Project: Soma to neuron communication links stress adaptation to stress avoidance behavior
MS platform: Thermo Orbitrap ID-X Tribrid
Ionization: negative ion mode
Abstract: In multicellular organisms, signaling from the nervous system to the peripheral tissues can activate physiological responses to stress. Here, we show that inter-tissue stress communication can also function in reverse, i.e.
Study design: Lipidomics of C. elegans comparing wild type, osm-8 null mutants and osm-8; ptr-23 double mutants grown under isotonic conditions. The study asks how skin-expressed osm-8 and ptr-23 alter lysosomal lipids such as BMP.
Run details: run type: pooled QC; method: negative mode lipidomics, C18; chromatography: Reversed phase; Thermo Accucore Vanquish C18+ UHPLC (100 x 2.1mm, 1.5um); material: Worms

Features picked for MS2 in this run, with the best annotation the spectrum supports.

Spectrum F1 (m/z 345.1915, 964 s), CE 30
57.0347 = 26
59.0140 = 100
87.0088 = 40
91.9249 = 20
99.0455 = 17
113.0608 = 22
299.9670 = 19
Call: Ion formula C17H29O7-; adduct and structure open.
Peaks:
113.0608 C6H9O2-
99.0455 C5H7O2-
87.0088 C3H3O3-
59.0140 C2H3O2-
57.0347 C3H5O-

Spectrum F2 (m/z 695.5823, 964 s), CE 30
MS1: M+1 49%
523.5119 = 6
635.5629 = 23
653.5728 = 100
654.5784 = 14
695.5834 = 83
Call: Ion formula C42H79O7-; adduct and structure open.
Peaks:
695.5834 C42H79O7- precursor
653.5728 C40H77O6-
635.5629 C40H75O5-

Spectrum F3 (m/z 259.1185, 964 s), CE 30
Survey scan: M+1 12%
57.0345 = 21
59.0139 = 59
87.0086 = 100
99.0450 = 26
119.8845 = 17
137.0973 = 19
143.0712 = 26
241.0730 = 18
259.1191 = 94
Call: Ion formula C12H19O6-; adduct and structure open.
Peaks:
259.1191 C12H19O6- precursor
143.0712 C7H11O3-
137.0973 C9H13O-
99.0450 C5H7O2-
87.0086 C3H3O3-
59.0139 C2H3O2-
57.0345 C3H5O-

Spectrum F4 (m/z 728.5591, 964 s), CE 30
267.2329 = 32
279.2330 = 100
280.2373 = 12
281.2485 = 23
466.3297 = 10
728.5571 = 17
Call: Likely formula C41H80NO7P ([M-H]-, ion C41H79NO7P-). Likely class: Glycerophospholipids.
Peaks:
728.5571 C41H79NO7P- precursor
466.3297 C23H49NO6P-
281.2485 C18H33O2-
279.2330 C18H31O2-
267.2329 C17H31O2-

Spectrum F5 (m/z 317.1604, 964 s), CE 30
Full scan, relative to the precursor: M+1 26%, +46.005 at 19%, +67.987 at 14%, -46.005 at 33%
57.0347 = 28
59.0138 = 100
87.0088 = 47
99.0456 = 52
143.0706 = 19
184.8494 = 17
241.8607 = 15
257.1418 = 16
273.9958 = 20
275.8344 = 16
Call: Ion formula C15H25O7-; adduct and structure open.
Peaks:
143.0706 C7H11O3-
99.0456 C5H7O2-
87.0088 C3H3O3-
59.0138 C2H3O2-
57.0347 C3H5O-

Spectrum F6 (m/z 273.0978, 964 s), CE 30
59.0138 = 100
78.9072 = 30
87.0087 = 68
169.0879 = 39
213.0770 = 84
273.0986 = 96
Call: Ion formula C12H17O7-; adduct and structure open.
Peaks:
273.0986 C12H17O7- precursor
213.0770 C10H13O5-
169.0879 C9H13O3-
87.0087 C3H3O3-
59.0138 C2H3O2-

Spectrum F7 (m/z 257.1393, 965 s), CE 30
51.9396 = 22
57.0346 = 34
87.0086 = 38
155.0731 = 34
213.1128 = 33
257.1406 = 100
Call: Ion formula C13H21O5-; adduct and structure open.
Peaks:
257.1406 C13H21O5- precursor
213.1128 C11H17O4-
87.0086 C3H3O3-
57.0346 C3H5O-

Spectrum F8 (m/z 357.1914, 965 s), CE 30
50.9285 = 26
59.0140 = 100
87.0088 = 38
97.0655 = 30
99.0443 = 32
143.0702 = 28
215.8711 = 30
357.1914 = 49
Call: Ion formula C18H29O7-; adduct and structure open.
Peaks:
357.1914 C18H29O7- precursor
99.0443 C5H7O2-
97.0655 C6H9O-
87.0088 C3H3O3-
59.0140 C2H3O2-

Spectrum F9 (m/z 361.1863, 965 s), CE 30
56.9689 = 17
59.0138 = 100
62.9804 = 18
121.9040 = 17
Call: Ion formula C17H29O8-; adduct and structure open.
Peaks:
59.0138 C2H3O2-

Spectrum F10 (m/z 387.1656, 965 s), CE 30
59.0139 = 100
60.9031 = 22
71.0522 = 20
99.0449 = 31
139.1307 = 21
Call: Ion formula C18H27O9-; adduct and structure open.
Peaks:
99.0449 C5H7O2-
59.0139 C2H3O2-

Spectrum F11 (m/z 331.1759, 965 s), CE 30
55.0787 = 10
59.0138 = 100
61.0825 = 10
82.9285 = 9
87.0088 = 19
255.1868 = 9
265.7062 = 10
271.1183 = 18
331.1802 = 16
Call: Ion formula C16H27O7-; adduct and structure open.
Peaks:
271.1183 C13H19O6-
87.0088 C3H3O3-
59.0138 C2H3O2-

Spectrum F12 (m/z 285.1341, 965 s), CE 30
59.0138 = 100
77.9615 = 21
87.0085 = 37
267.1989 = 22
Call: Ion formula C14H21O6-; adduct and structure open.
Peaks:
87.0085 C3H3O3-
59.0138 C2H3O2-

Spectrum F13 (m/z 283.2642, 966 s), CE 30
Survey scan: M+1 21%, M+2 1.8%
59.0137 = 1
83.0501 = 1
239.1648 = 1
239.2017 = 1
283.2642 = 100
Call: Ion formula C18H35O2-; adduct and structure open. May be an in-source fragment.
Peaks:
283.2642 C18H35O2- precursor
239.2017 C15H27O2-
83.0501 C5H7O-
59.0137 C2H3O2-

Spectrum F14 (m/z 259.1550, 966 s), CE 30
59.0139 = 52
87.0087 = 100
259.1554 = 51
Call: Ion formula C13H23O5-; adduct and structure open.
Peaks:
259.1554 C13H23O5- precursor
87.0087 C3H3O3-
59.0139 C2H3O2-

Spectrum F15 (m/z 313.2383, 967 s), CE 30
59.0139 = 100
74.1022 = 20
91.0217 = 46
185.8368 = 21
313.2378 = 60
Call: Ion formula C18H33O4-; adduct and structure open.
Peaks:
313.2378 C18H33O4- precursor
59.0139 C2H3O2-

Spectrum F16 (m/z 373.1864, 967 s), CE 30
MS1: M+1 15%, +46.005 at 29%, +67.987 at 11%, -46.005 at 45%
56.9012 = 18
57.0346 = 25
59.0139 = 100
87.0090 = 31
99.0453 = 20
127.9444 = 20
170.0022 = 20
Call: Ion formula C18H29O8-; adduct and structure open.
Peaks:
99.0453 C5H7O2-
87.0090 C3H3O3-
59.0139 C2H3O2-
57.0346 C3H5O-

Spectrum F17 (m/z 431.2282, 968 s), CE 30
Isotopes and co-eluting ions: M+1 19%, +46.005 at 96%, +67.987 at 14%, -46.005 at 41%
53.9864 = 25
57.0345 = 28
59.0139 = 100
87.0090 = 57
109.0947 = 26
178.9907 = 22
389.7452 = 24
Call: Ion formula C21H35O9-; adduct and structure open.
Peaks:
87.0090 C3H3O3-
59.0139 C2H3O2-
57.0345 C3H5O-

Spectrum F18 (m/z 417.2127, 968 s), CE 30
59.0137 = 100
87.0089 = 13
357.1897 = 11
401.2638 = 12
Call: Ion formula C20H33O9-; adduct and structure open.
Peaks:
87.0089 C3H3O3-
59.0137 C2H3O2-

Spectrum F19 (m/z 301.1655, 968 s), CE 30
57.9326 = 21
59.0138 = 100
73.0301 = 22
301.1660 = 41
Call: Ion formula C15H25O6-; adduct and structure open.
Peaks:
301.1660 C15H25O6- precursor
73.0301 C3H5O2-
59.0138 C2H3O2-

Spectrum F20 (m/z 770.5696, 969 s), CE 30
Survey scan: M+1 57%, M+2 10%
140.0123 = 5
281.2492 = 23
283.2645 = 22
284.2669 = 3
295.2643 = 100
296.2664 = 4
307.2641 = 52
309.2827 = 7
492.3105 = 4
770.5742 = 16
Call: [M-H]- of PE 19:1_19:1, C43H82NO8P (rule-based lipid annotation).
Peaks:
770.5742 C43H81NO8P- precursor
307.2641 C20H35O2-
295.2643 C19H35O2-
283.2645 C18H35O2-
281.2492 C18H33O2-
140.0123 C2H7NO4P-

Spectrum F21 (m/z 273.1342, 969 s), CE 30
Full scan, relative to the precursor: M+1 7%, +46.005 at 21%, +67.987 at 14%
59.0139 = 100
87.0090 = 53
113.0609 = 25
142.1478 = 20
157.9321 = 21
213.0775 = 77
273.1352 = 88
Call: Ion formula C13H21O6-; adduct and structure open.
Peaks:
273.1352 C13H21O6- precursor
213.0775 C10H13O5-
113.0609 C6H9O2-
87.0090 C3H3O3-
59.0139 C2H3O2-

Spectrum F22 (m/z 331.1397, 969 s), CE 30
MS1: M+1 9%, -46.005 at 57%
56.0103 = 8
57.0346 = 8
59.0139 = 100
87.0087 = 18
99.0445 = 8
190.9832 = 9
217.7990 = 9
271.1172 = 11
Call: Ion formula C15H23O8-; adduct and structure open.
Peaks:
190.9832 C5H3O8-
99.0445 C5H7O2-
87.0087 C3H3O3-
59.0139 C2H3O2-
57.0346 C3H5O-

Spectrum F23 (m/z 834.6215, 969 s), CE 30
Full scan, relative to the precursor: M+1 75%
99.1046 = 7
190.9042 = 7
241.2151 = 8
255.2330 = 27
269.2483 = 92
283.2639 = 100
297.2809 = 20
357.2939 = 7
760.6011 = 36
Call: Ion formula C45H89NO10P-; adduct and structure open. Likely class: Glycerophospholipids.
Peaks:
297.2809 C19H37O2-
283.2639 C18H35O2-
269.2483 C17H33O2-
255.2330 C16H31O2-

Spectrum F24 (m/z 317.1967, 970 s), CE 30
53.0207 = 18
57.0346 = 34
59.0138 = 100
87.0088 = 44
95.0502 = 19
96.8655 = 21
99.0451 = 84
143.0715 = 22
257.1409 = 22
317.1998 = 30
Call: Ion formula C16H29O6-; adduct and structure open.
Peaks:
317.1998 C16H29O6- precursor
143.0715 C7H11O3-
99.0451 C5H7O2-
95.0502 C6H7O-
87.0088 C3H3O3-
59.0138 C2H3O2-
57.0346 C3H5O-

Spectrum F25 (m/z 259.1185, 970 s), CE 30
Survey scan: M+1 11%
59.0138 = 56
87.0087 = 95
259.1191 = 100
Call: Ion formula C12H19O6-; adduct and structure open.
Peaks:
259.1191 C12H19O6- precursor
87.0087 C3H3O3-
59.0138 C2H3O2-
